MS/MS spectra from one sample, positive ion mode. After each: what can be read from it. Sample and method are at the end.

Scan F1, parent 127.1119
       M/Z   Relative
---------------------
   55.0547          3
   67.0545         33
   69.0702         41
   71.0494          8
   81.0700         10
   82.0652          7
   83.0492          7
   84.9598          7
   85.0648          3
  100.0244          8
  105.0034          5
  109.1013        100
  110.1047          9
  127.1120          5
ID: The ion is C8H15O+. Retention 172 s.
Annotated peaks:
  m/z 67.0545 C5H7+ (C3H8O lost)
  m/z 69.0702 C5H9+ (C3H6O lost)
  m/z 71.0494 C4H7O+ (C4H8 lost)
  m/z 81.0700 C6H9+ (C2H6O lost)
  m/z 83.0492 C5H7O+ (C3H8 lost)
  m/z 109.1013 C8H13+ (H2O lost)
  m/z 127.1120 C8H15O+ precursor

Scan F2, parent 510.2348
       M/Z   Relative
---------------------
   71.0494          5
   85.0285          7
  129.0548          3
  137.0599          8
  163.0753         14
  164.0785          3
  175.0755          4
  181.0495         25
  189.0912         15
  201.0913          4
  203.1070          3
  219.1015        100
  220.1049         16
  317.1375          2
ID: Ion formula probably C25H36NO10+. Retention 173 s.
Ranked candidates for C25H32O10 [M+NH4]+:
  8% Massonianoside B, COc1cc(C2Oc3c(O)cc(CCCO)cc3C2CO)ccc1OC1OC(C)C(O)C(O)C1O
  5% Schizandriside, COc1cc(C2c3cc(O)c(OC)cc3CC(CO)C2COC2OCC(O)C(O)C2O)ccc1O
  3% Isolariciresinol 9'-O-arabinofuranoside, COc1cc(C2c3cc(O)c(OC)cc3CC(CO)C2COC2OC(CO)C(O)C2O)ccc1O
  84% not listed
Annotated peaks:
  m/z 71.0494 C4H7O+
  m/z 85.0285 C4H5O2+
  m/z 137.0599 C8H9O2+
  m/z 163.0753 C10H11O2+
  m/z 181.0495 C9H9O4+
  m/z 189.0912 C12H13O2+
  m/z 219.1015 C13H15O3+

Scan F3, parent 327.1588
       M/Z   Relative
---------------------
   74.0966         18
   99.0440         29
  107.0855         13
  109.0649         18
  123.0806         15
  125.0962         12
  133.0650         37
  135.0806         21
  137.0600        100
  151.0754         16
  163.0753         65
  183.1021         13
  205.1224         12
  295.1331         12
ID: The ion is C20H23O4+. Retention 174 s.
Ranked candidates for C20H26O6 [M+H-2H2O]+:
  30% Secoisolariciresinol, COc1cc(CC(CO)C(CO)Cc2ccc(O)c(OC)c2)ccc1O
  70% not listed
Annotated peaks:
  m/z 99.0440 C5H7O2+
  m/z 107.0855 C8H11+
  m/z 109.0649 C7H9O+
  m/z 123.0806 C8H11O+
  m/z 125.0962 C8H13O+
  m/z 133.0650 C9H9O+
  m/z 135.0806 C9H11O+
  m/z 137.0600 C8H9O2+
  m/z 151.0754 C9H11O2+
  m/z 163.0753 C10H11O2+
  m/z 183.1021 C10H15O3+
  m/z 205.1224 C13H17O2+
  m/z 295.1331 C19H19O3+ (CH4O lost)

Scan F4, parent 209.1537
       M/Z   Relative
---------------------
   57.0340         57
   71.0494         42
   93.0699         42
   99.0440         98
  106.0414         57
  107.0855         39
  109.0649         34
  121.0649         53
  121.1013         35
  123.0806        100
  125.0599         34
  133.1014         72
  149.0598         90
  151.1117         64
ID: The ion is C13H21O2+. Retention 175 s.
Annotated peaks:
  m/z 57.0340 C3H5O+
  m/z 71.0494 C4H7O+
  m/z 93.0699 C7H9+
  m/z 99.0440 C5H7O2+
  m/z 106.0414 C7H6O+•
  m/z 107.0855 C8H11+
  m/z 109.0649 C7H9O+
  m/z 121.0649 C8H9O+ (C5H12O lost)
  m/z 121.1013 C9H13+ (C4H8O2 lost)
  m/z 123.0806 C8H11O+ (C5H10O lost)
  m/z 125.0599 C7H9O2+ (C6H12 lost)
  m/z 133.1014 C10H13+ (C3H8O2 lost)
  m/z 151.1117 C10H15O+ (C3H6O lost)

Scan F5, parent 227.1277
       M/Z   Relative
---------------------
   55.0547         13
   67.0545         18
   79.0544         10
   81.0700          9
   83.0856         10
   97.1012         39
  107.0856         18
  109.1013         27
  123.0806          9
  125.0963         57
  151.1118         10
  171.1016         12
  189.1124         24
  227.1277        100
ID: The ion is C12H19O4+. May be an in-source fragment. Retention 176 s.
Annotated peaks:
  m/z 55.0547 C4H7+
  m/z 67.0545 C5H7+
  m/z 79.0544 C6H7+
  m/z 81.0700 C6H9+
  m/z 83.0856 C6H11+
  m/z 97.1012 C7H13+
  m/z 107.0856 C8H11+
  m/z 109.1013 C8H13+
  m/z 123.0806 C8H11O+
  m/z 125.0963 C8H13O+
  m/z 151.1118 C10H15O+ (C2H4O3 lost)
  m/z 171.1016 C9H15O3+ (C3H4O lost)
  m/z 189.1124 C9H17O4+ (C3H2 lost)
  m/z 227.1277 C12H19O4+ precursor

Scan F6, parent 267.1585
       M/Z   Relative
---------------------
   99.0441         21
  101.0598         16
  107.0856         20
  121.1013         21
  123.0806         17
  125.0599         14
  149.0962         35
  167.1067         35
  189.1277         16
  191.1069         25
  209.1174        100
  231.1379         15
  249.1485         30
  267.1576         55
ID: No confident match or formula. Retention 176 s.

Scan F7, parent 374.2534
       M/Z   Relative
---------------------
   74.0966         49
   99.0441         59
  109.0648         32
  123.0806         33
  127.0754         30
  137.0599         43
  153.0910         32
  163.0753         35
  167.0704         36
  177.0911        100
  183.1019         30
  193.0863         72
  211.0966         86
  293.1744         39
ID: The ion is C19H36NO6+. Retention 176 s.
Annotated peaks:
  m/z 99.0441 C5H7O2+
  m/z 109.0648 C7H9O+
  m/z 123.0806 C8H11O+
  m/z 127.0754 C7H11O2+
  m/z 137.0599 C8H9O2+
  m/z 153.0910 C9H13O2+
  m/z 163.0753 C10H11O2+
  m/z 167.0704 C9H11O3+
  m/z 177.0911 C11H13O2+
  m/z 183.1019 C10H15O3+
  m/z 193.0863 C11H13O3+
  m/z 293.1744 C17H25O4+ (C2H11NO2 lost)

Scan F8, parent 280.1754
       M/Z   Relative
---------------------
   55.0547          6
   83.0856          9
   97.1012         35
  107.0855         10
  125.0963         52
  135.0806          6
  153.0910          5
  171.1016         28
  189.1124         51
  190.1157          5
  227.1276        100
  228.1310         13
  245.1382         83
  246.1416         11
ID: Likely formula C12H22O6 ([M+NH4]+, ion C12H26NO6+). Retention 177 s.
Annotated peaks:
  m/z 55.0547 C4H7+
  m/z 83.0856 C6H11+
  m/z 97.1012 C7H13+
  m/z 107.0855 C8H11+
  m/z 125.0963 C8H13O+
  m/z 135.0806 C9H11O+
  m/z 153.0910 C9H13O2+
  m/z 171.1016 C9H15O3+
  m/z 189.1124 C9H17O4+ (C3H9NO2 lost)
  m/z 227.1276 C12H19O4+ (2 H2O + NH3 lost)
  m/z 245.1382 C12H21O5+ (H2O + NH3 lost)

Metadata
Sample origin: Homo sapiens
Instrument: Q Exactive
Preparation in this study: Swab extracts dissolved in methanol:water (50:50); 5 ul injection; Q Exactive Thermo mass spectrometer, LC-MS/MS.
Study design: Pilot test of skin swab samples from people analysed by untargeted LC-MS/MS.
Run details: extract: methanol:water (50:50); method: Q Exactive, LC-MS/MS; material: skin swab
Data set: CMI Loreal pilot swab samples test
Keywords: skin
